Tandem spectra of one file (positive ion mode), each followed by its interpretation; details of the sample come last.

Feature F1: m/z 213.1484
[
95.086   100 (C7H11+ (loss of C5H10O3))
71.049   56 (C4H7O+ (loss of C8H14O2))
135.117   31 (C10H15+ (loss of C2H6O3))
107.086   23 (C8H11+ (loss of C4H10O3))
93.070   20 (C7H9+ (loss of C5H12O3))
153.127   13 (C10H17O+ (loss of C2H4O2))
67.055   11 (C5H7+ (loss of C7H14O3))
83.086   9 (C6H11+ (loss of C6H10O3))
109.101   8 (C8H13+ (loss of C4H8O3))
97.065   7 (C6H9O+ (loss of C6H12O2))
81.070   6 (C6H9+ (loss of C6H12O3))
69.070   6 (C5H9+ (loss of C7H12O3))
79.054   4 (C6H7+ (loss of C6H14O3))
]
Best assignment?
The ion is C12H21O3+. RT = 4.5 min

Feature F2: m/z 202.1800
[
174.185   100 (C10H24NO+ (loss of CO))
202.180   47 (precursor)
184.170   37 (C11H22NO+ (loss of H2O))
158.025   18
62.060   17 (C2H8NO+ (loss of C9H16O))
57.070   14 (C4H9+ (loss of C7H15NO2))
72.045   14 (C3H6NO+ (loss of C8H18O))
71.086   13 (C5H11+ (loss of C6H13NO2))
156.175   12 (C10H22N+ (loss of CH2O2))
175.189   5
]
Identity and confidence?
C11H24NO2+; most likely C11H23NO2 as [M+H]+. No structure assigned. Likely class: Carboxylic acids and derivatives. RT = 4.6 min.
Chance of each structure for C11H23NO2 [M+H]+: CCCCCCCCN(C=O)CCO (in silico) 0.19 | other 0.81

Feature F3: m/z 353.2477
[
353.249   100 (precursor)
243.138   46 (C16H19O2+ (loss of C8H14))
307.241   37 (C23H31+ (loss of CH2O2))
335.237   31 (C24H31O+ (loss of H2O))
271.169   25 (C18H23O2+ (loss of C6H10))
235.148   18 (C18H19+ (loss of C6H14O2))
253.159   17 (C18H21O+ (loss of C6H12O))
197.132   12 (C15H17+ (loss of C9H16O2))
145.101   12 (C11H13+)
317.226   12 (C24H29+ (loss of 2 H2O))
245.154   11 (C16H21O2+ (loss of C8H12))
225.164   11 (C17H21+ (loss of C7H12O2))
147.117   10 (C11H15+)
199.148   10 (C15H19+ (loss of C9H14O2))
297.185   9 (C20H25O2+ (loss of C4H8))
95.086   9 (C7H11+)
285.185   9 (C19H25O2+ (loss of C5H8))
143.086   8 (C11H11+)
]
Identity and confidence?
The ion is C24H33O2+. Likely class: Steroids and steroid derivatives. May be an in-source fragment. RT = 4.6 min

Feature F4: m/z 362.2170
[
147.117   100 (C11H15+)
107.086   86 (C8H11+)
165.127   36 (C11H17O+ (loss of C6H15NO6))
225.149   34 (C13H21O3+ (loss of C4H11NO4))
105.070   16 (C8H9+)
95.085   10 (C7H11+)
285.169   9 (C15H25O5+ (loss of C2H7NO2))
119.085   7 (C9H11+)
79.054   7 (C6H7+)
121.101   7
93.070   7 (C7H9+)
81.070   6 (C6H9+)
123.117   5 (C9H15+)
148.120   5
]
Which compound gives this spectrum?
C17H32NO7+; most likely C17H28O7 as [M+NH4]+. No structure assigned. Likely class: Carboxylic acids and derivatives. RT = 4.6 min

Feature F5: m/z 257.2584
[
86.096   100 (C5H12N+ (loss of C10H21NO))
257.259   80 (precursor)
240.232   30 (C15H30NO+ (loss of NH3))
103.123   10 (C5H15N2+ (loss of C10H18O))
155.143   8 (C10H19O+ (loss of C5H14N2))
71.086   5 (C5H11+ (loss of C10H22N2O))
95.086   4 (C7H11+ (loss of C8H22N2O))
]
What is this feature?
[M+H]+ of C15H32N2O; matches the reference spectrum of NCCCCCNC(=O)CCCCCCCCC. No standard was run, so an isomer is possible. RT = 4.7 min

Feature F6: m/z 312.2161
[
85.028   100 (C4H5O2+)
253.143   36 (C14H21O4+ (loss of C3H9N))
312.216   31 (precursor)
169.122   19 (C10H17O2+ (loss of C7H13NO2))
151.112   17 (C10H15O+ (loss of C7H15NO3))
123.117   13 (C9H15+ (loss of C8H15NO4))
81.070   12 (C6H9+)
60.081   5 (C3H10N+)
95.049   4 (C6H7O+)
67.055   4 (C5H7+)
]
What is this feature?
acylcarnitine; CAR 10:2; C17H29NO4; [M+H]+. RT = 4.7 min

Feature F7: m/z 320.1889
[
163.148   100 (C12H19+ (loss of C3H11NO4S))
181.159   91 (C12H21O+ (loss of C3H9NO3S))
303.162   48 (C15H27O4S+ (loss of NH3))
86.097   44 (C5H12N+)
81.070   41 (C6H9+)
83.086   39 (C6H11+)
171.120   37 (C10H19S+ (loss of C5H11NO4))
107.085   34 (C8H11+)
97.101   33 (C7H13+)
121.101   30
95.085   26 (C7H11+)
69.070   26 (C5H9+)
84.081   25 (C5H10N+)
199.169   24 (C12H23O2+ (loss of C3H7NO2S))
55.055   20 (C4H7+)
93.070   18 (C7H9+)
91.054   17 (C7H7+)
125.096   15 (C8H13O+ (loss of C7H17NO3S))
]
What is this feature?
C15H30NO4S+; most likely C15H29NO4S as [M+H]+. No structure assigned. Likely class: Carboxylic acids and derivatives. RT = 4.7 min.
Chance of each structure for C15H29NO4S [M+H]+: CCCCCCCCCC(CC(=O)O)SCC(N)C(=O)O (in silico) 0.18 | other 0.82

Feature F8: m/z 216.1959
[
174.185   100 (C10H24NO+ (loss of C2H2O))
216.196   23 (precursor)
156.175   15 (C10H22N+ (loss of C2H4O2))
198.185   12 (C12H24NO+ (loss of H2O))
87.044   9 (C4H7O2+ (loss of C8H19N))
175.189   5
]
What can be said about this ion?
The ion is C12H26NO2+. Likely class: Carboxylic acids and derivatives. RT = 4.7 min

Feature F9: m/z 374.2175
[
177.127   100 (C12H17O+ (loss of C6H15NO6))
159.117   82 (C12H15+)
119.086   60 (C9H11+)
93.070   41 (C7H9+)
95.049   36 (C6H7O+)
133.101   36
135.117   28 (C10H15+)
84.081   27
237.148   23 (C14H21O3+ (loss of C4H11NO4))
131.085   21 (C10H11+)
107.086   20 (C8H11+)
91.054   18 (C7H7+)
86.097   16
117.070   16 (C9H9+)
95.085   16 (C7H11+)
81.070   15 (C6H9+)
297.169   15 (C16H25O5+ (loss of C2H7NO2))
71.049   15 (C4H7O+)
]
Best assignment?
The ion is C18H32NO7+. RT = 4.8 min

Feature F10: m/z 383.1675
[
383.168   100 (precursor)
121.101   77
323.146   63 (C15H24NaO6+ (loss of C2H4O2))
93.070   41 (C7H9+)
79.054   34 (C6H7+)
263.125   11 (C13H20NaO4+ (loss of C4H8O4))
83.010   5 (C2H4NaO2+)
324.150   4
]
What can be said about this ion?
C17H28NaO8+; most likely C17H28O8 as [M+Na]+. No structure assigned. Likely class: Carboxylic acids and derivatives. RT = 4.9 min.
Chance of each structure for C17H28O8 [M+Na]+: 4,6,8-triacetyloxynonan-2-yl acetate, CC(=O)OC(C)CC(CC(CC(C)OC(C)=O)OC(C)=O)OC(C)=O 0.06 | [(2R,3R,4R,5S)-3,4,5-triacetyloxynonan-2-yl] acetate, CCCCC(OC(C)=O)C(OC(C)=O)C(OC(C)=O)C(C)OC(C)=O 0.04 | other 0.90

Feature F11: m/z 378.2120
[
121.101   100
93.070   44 (C7H9+)
79.054   37 (C6H7+)
301.164   9 (C15H25O6+ (loss of C2H7NO2))
319.151   7
237.148   5 (C14H21O3+ (loss of C3H11NO5))
122.104   4
]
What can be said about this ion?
C17H32NO8+; most likely C17H28O8 as [M+NH4]+. No structure assigned. Likely class: Carboxylic acids and derivatives. RT = 4.9 min.
Chance of each structure for C17H28O8 [M+NH4]+: 4,6,8-triacetyloxynonan-2-yl acetate, CC(=O)OC(C)CC(CC(CC(C)OC(C)=O)OC(C)=O)OC(C)=O 0.21 | [5-acetyloxy-3,3-bis(2-acetyloxyethyl)pentyl] acetate, CC(=O)OCCC(CCOC(C)=O)(CCOC(C)=O)CCOC(C)=O 0.14 | [(2R,3R,4R,5S)-3,4,5-triacetyloxynonan-2-yl] acetate, CCCCC(OC(C)=O)C(OC(C)=O)C(OC(C)=O)C(C)OC(C)=O 0.06 | other 0.59

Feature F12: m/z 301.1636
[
121.101   100
93.070   83 (C7H9+)
79.054   65 (C6H7+)
55.055   9 (C4H7+)
86.097   6
89.060   6 (C4H9O2+)
122.104   5
]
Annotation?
C15H25O6+; most likely C15H24O6 as [M+H]+. No structure assigned. RT = 4.9 min

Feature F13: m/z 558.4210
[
59.050   100 (C3H7O+)
117.091   40 (C6H13O2+)
175.133   14 (C9H19O3+)
57.034   8 (C3H5O+)
115.075   5 (C6H11O2+)
233.175   4 (C12H25O4+)
]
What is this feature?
PPG (9), CC(O)COC(C)COC(C)COC(C)COC(C)COC(C)COC(C)COC(C)COC(C)CO; C27H56O10, [M+NH4]+. No standard was run. Likely class: Organooxygen compounds. RT = 4.9 min.
Chance of each structure for C27H56O10 [M+NH4]+: PPG (9), CC(O)COC(C)COC(C)COC(C)COC(C)COC(C)COC(C)COC(C)COC(C)CO 0.97 | other 0.03

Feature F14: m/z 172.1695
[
172.170   100 (precursor)
60.045   39 (C2H6NO+ (loss of C8H16))
130.010   11
57.070   10 (C4H9+ (loss of C6H13NO))
71.086   8 (C5H11+ (loss of C5H11NO))
121.005   5
86.097   3 (C5H12N+ (loss of C5H10O))
150.014   3
69.070   2 (C5H9+ (loss of C5H13NO))
56.965   2
]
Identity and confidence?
C10H22NO+; most likely C10H21NO as [M+H]+. No structure assigned. Likely class: Carboxylic acids and derivatives. RT = 4.9 min.
Chance of each structure for C10H21NO [M+H]+: N-octylacetamide, CCCCCCCCNC(C)=O 0.18 | N-(6-methylheptyl)acetamide, CC(=O)NCCCCCC(C)C 0.04 | CCC(C)CCCCNC(C)=O (in silico) 0.03 | other 0.75

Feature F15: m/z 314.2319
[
85.028   100 (C4H5O2+)
314.232   33 (precursor)
255.159   18 (C14H23O4+ (loss of C3H9N))
153.127   16 (C10H17O+ (loss of C7H15NO3))
171.138   8 (C10H19O2+ (loss of C7H13NO2))
60.081   6 (C3H10N+)
69.070   4 (C5H9+)
149.060   4 (C9H9O2+ (loss of C8H23NO2))
128.143   4 (C8H18N+ (loss of C9H14O4))
]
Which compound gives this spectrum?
Level 3: CAR 10:1 | C17H31NO4 | [M+H]+. RT = 4.9 min

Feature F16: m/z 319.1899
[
165.091   100 (C10H13O2+ (loss of C9H14O2))
203.107   24 (C13H15O2+ (loss of C6H12O2))
301.179   20 (C19H25O3+ (loss of H2O))
283.169   20 (C19H23O2+ (loss of 2 H2O))
149.096   12 (C10H13O+ (loss of C9H14O3))
177.091   10 (C11H13O2+ (loss of C8H14O2))
189.091   9 (C12H13O2+ (loss of C7H14O2))
125.096   6 (C8H13O+ (loss of C11H14O3))
219.174   6 (C15H23O+ (loss of C4H4O3))
319.191   5 (precursor)
191.107   5 (C12H15O2+ (loss of C7H12O2))
93.070   5 (C7H9+)
137.096   5 (C9H13O+ (loss of C10H14O3))
97.101   4 (C7H13+)
273.148   4 (C17H21O3+ (loss of C2H6O))
166.094   4
]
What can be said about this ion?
The ion is C19H27O4+. RT = 4.9 min

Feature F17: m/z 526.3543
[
118.086   100 (C5H12NO2+)
508.345   95 (C29H50NO4S+ (loss of H2O))
95.086   85 (C7H11+)
490.336   82 (C29H48NO3S+ (loss of 2 H2O))
86.097   77 (C5H12N+)
351.305   72 (C26H39+ (loss of C3H13NO5S))
81.070   66 (C6H9+)
122.027   65 (C3H8NO2S+)
472.324   56 (C29H46NO2S+ (loss of 3 H2O))
145.101   49 (C11H13+)
121.101   49
72.081   47 (C4H10N+)
147.117   46 (C11H15+)
109.101   46 (C8H13+)
135.117   45 (C10H15+)
107.085   44 (C8H11+)
187.148   43 (C14H19+)
201.163   43 (C15H21+)
]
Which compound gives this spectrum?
C29H52NO5S+; most likely C29H51NO5S as [M+H]+. No structure assigned. Likely class: Steroids and steroid derivatives. RT = 4.9 min

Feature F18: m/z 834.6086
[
355.263   100 (C24H35O2+)
373.274   64 (C24H37O3+)
81.034   24 (C5H5O+)
89.060   17
83.049   14 (C5H7O+)
79.054   13 (C6H7+)
426.322   12 (C24H44NO5+)
356.267   10
105.070   9 (C8H9+)
133.086   9
81.070   9 (C6H9+)
93.070   9 (C7H9+)
91.054   9 (C7H7+)
131.085   8 (C10H11+)
95.049   8 (C6H7O+)
95.086   7 (C7H11+)
67.055   7 (C5H7+)
119.085   5 (C9H11+)
]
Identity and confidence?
The ion is C48H84NO10+. This ion alone may not settle the call. RT = 5.0 min

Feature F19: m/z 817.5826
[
355.263   100 (C24H35O2+)
81.034   42 (C5H5O+)
373.274   41 (C24H37O3+)
356.267   26
83.049   25 (C5H7O+)
79.054   23 (C6H7+)
89.060   22
131.086   19 (C10H11+)
81.070   17 (C6H9+)
91.054   17 (C7H7+)
95.049   16 (C6H7O+)
93.070   16 (C7H9+)
105.070   15 (C8H9+)
95.085   14 (C7H11+)
67.055   13 (C5H7+)
107.086   12 (C8H11+)
133.086   11
374.277   11
]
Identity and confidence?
The ion is C48H81O10+. RT = 5.0 min.
Chance of each structure for C24H40O5 [2M+H]+: cholic acid, CC(CCC(=O)O)C1CCC2C3C(O)CC4CC(O)CCC4(C)C3CC(O)C12C 0.30 | Cygnocholic acid, CC(CCC(=O)O)C1CC(O)C2C3C(O)CC4CC(O)CCC4(C)C3CCC12C 0.05 | avicholic acid, CC(CCC(=O)O)C1C(O)CC2C3C(O)CC4CC(O)CCC4(C)C3CCC21C 0.05 | CC(CCC(=O)O)C1CCC2C3C(O)CC4CC(O)CCC4(C)C3C(O)CC12C 0.04 | 1beta,3alpha,7alpha-Trihydroxy-5beta-cholan-24-oic Acid, CC(CCC(=O)O)C1CCC2C3C(O)CC4CC(O)CC(O)C4(C)C3CCC12C 0.04 | other 0.52

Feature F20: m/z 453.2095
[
133.101   100
393.188   73 (C19H30NaO7+ (loss of C2H4O2))
453.208   66 (precursor)
333.167   44 (C17H26NaO5+ (loss of C4H8O4))
173.133   23 (C13H17+)
191.143   18 (C13H19O+)
91.054   17 (C7H7+)
105.070   16 (C8H9+)
273.146   15 (C15H22NaO3+ (loss of C6H12O6))
131.086   15 (C10H11+)
119.086   15 (C9H11+)
81.070   13 (C6H9+)
107.086   12 (C8H11+)
149.132   11 (C11H17+)
109.101   11 (C8H13+)
121.101   11
93.070   11 (C7H9+)
145.101   10 (C11H13+)
]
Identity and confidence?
C21H34NaO9+; most likely C21H34O9 as [M+Na]+. No structure assigned. RT = 5.0 min

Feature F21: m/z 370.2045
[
370.205   100 (precursor)
132.011   85 (C4H6NO2S+)
310.183   58 (C17H28NO2S+ (loss of C2H4O2))
324.199   38 (C18H30NO2S+ (loss of CH2O2))
116.071   32 (C5H10NO2+)
264.178   17 (C16H26NS+ (loss of C3H6O4))
189.164   15 (C14H21+ (loss of C5H11NO4S))
119.086   15 (C9H11+)
81.070   13 (C6H9+)
95.085   13 (C7H11+)
86.006   12 (C3H4NS+)
67.055   12 (C5H7+)
105.070   10 (C8H9+)
192.032   10 (C6H10NO4S+ (loss of C13H22))
93.070   10 (C7H9+)
91.054   9 (C7H7+)
133.101   8
69.070   8 (C5H9+)
]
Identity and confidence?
C19H32NO4S+; most likely C19H31NO4S as [M+H]+. No structure assigned. Likely class: Carboxylic acids and derivatives. RT = 5.0 min

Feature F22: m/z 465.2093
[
465.210   100 (precursor)
405.188   79 (C20H30NaO7+ (loss of C2H4O2))
119.086   48 (C9H11+)
145.101   31 (C11H13+)
345.167   27 (C18H26NaO5+ (loss of C4H8O4))
147.117   26 (C11H15+)
105.070   18 (C8H9+)
203.143   17 (C14H19O+)
91.054   16 (C7H7+)
81.070   13 (C6H9+)
285.145   13 (C16H22NaO3+ (loss of C6H12O6))
93.070   12 (C7H9+)
71.049   11 (C4H7O+)
133.101   11
117.070   11 (C9H9+)
225.125   10 (C14H18NaO+)
185.132   9 (C14H17+)
95.086   9 (C7H11+)
]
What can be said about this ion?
C22H34NaO9+; most likely C22H34O9 as [M+Na]+. No structure assigned. RT = 5.0 min

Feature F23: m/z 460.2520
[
145.101   100 (C11H13+)
203.143   89 (C14H19O+)
119.086   64 (C9H11+)
95.049   43 (C6H7O+)
185.132   31 (C14H17+)
161.132   21 (C12H17+)
143.086   20 (C11H11+)
117.070   20 (C9H9+)
133.101   19
91.054   16 (C7H7+)
159.117   16 (C12H15+)
93.070   14 (C7H9+)
105.070   13 (C8H9+)
81.070   12 (C6H9+)
263.164   12 (C16H23O3+ (loss of C6H15NO6))
147.080   12 (C10H11O+)
157.101   12 (C12H13+)
131.086   12 (C10H11+)
]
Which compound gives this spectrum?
C22H38NO9+; most likely C22H34O9 as [M+NH4]+. No structure assigned. RT = 5.1 min

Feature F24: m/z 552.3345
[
516.314   100 (C30H46NO4S+ (loss of 2 H2O))
534.325   81
395.295   71 (C27H39O2+ (loss of C3H11NO4S))
95.086   66 (C7H11+)
201.164   57 (C15H21+)
161.133   57 (C12H17+)
81.070   50 (C6H9+)
159.117   48 (C12H15+)
215.180   45 (C16H23+)
255.210   44 (C19H27+)
147.117   44 (C11H15+)
121.101   40
175.148   38 (C13H19+)
135.117   37 (C10H15+)
107.086   37 (C8H11+)
149.133   37 (C11H17+)
145.101   36 (C11H13+)
93.070   34 (C7H9+)
]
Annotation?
Level 3: related to the [M+H]+ ion of Cys-UDCA, CC(CCC(=O)NC(CS)C(=O)O)C1CCC2C3C(O)CC4CC(O)CCC4(C)C3CCC12C, with +C3H4O (+56.0262 Da). So [M+H]+ of C30H49NO6S. The link is tentative. RT = 5.1 min

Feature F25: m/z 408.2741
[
85.029   100 (C4H5O2+)
408.273   39 (precursor)
349.201   18 (C20H29O5+ (loss of C3H9N))
107.049   18 (C7H7O+)
84.081   17 (C5H10N+)
69.070   16 (C5H9+)
241.180   13 (C14H25O3+ (loss of C9H13NO2))
81.070   12 (C6H9+)
238.084   12 (C12H14O5+•)
86.096   11 (C5H12N+)
109.065   10 (C7H9O+)
135.044   8 (C8H7O2+)
139.112   8 (C9H15O+)
79.054   7 (C6H7+)
93.070   7 (C7H9+)
121.101   7
95.086   7 (C7H11+)
170.057   7
]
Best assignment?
acylcarnitine; CAR 16:4;O; C23H37NO5; [M+H]+. Only the carbons, unsaturation and extra oxygens of the chain are known. RT = 5.1 min

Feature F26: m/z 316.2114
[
161.133   100 (C12H17+ (loss of C4H13NO5))
179.143   94 (C12H19O+ (loss of C4H11NO4))
95.086   73 (C7H11+)
121.101   65
239.164   58 (C14H23O3+ (loss of C2H7NO2))
81.070   33 (C6H9+)
93.070   33 (C7H9+)
105.070   29 (C8H9+)
135.117   26 (C10H15+ (loss of C6H15NO5))
85.029   25 (C4H5O2+)
86.097   24
133.101   24
109.101   23 (C8H13+)
107.086   23 (C8H11+)
119.086   22 (C9H11+ (loss of C7H19NO5))
97.101   17 (C7H13+)
197.117   17 (C11H17O3+ (loss of C5H13NO2))
79.054   17 (C6H7+)
]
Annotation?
The ion is C16H30NO5+. RT = 5.1 min

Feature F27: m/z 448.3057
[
133.065   100 (C9H9O+)
395.258   92 (C26H35O3+ (loss of 2 H2O + NH3))
84.081   77
377.247   53 (C26H33O2+ (loss of H9NO3))
133.101   38
95.085   37 (C7H11+)
86.096   37
147.117   33 (C11H15+)
81.070   33 (C6H9+)
413.267   32 (C26H37O4+ (loss of H2O + NH3))
243.138   31 (C16H19O2+)
134.068   30
93.070   29 (C7H9+)
119.086   28 (C9H11+)
121.101   28
173.133   25 (C13H17+)
107.085   24 (C8H11+)
109.101   24 (C8H13+)
]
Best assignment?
The ion is C26H42NO5+. RT = 5.1 min

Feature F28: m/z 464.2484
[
147.117   100 (C11H15+)
119.086   27 (C9H11+)
105.070   27 (C8H9+)
91.054   21 (C7H7+)
81.070   6 (C6H9+)
148.120   5
67.055   5 (C5H7+)
69.070   4 (C5H9+)
]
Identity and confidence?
C21H38NO10+; most likely C21H34O10 as [M+NH4]+. No structure assigned. Likely class: Carboxylic acids and derivatives. RT = 5.1 min

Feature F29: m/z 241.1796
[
241.180   100 (precursor)
141.127   81 (C9H17O+ (loss of C5H8O2))
71.086   77 (C5H11+ (loss of C9H14O3))
181.159   71 (C12H21O+ (loss of C2H4O2))
57.070   65 (C4H9+ (loss of C10H16O3))
81.070   45 (C6H9+ (loss of C8H16O3))
67.055   23 (C5H7+ (loss of C9H18O3))
123.117   20 (C9H15+ (loss of C5H10O3))
121.101   18
95.086   12 (C7H11+ (loss of C7H14O3))
93.070   11 (C7H9+ (loss of C7H16O3))
177.164   10 (C13H21+ (loss of CH2O2 + H2O))
107.086   10 (C8H11+ (loss of C6H14O3))
111.044   8 (C6H7O2+ (loss of C8H18O))
79.054   8 (C6H7+ (loss of C8H18O3))
199.169   7 (C12H23O2+ (loss of C2H2O))
135.117   7 (C10H15+ (loss of C4H10O3))
55.055   7 (C4H7+ (loss of C10H18O3))
]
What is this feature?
The ion is C14H25O3+. RT = 5.1 min

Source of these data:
Organism or sample type: Homo sapiens
MS platform: Q Exactive
Study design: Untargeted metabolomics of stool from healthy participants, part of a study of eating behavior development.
Method: C18 RP-UHPLC, Q Exactive, positive mode
Material: stool
Extract: ethanol-water (9:1)
Clinical group: healthy
Dataset: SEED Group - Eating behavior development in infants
Keywords: Metabolomics
MassIVE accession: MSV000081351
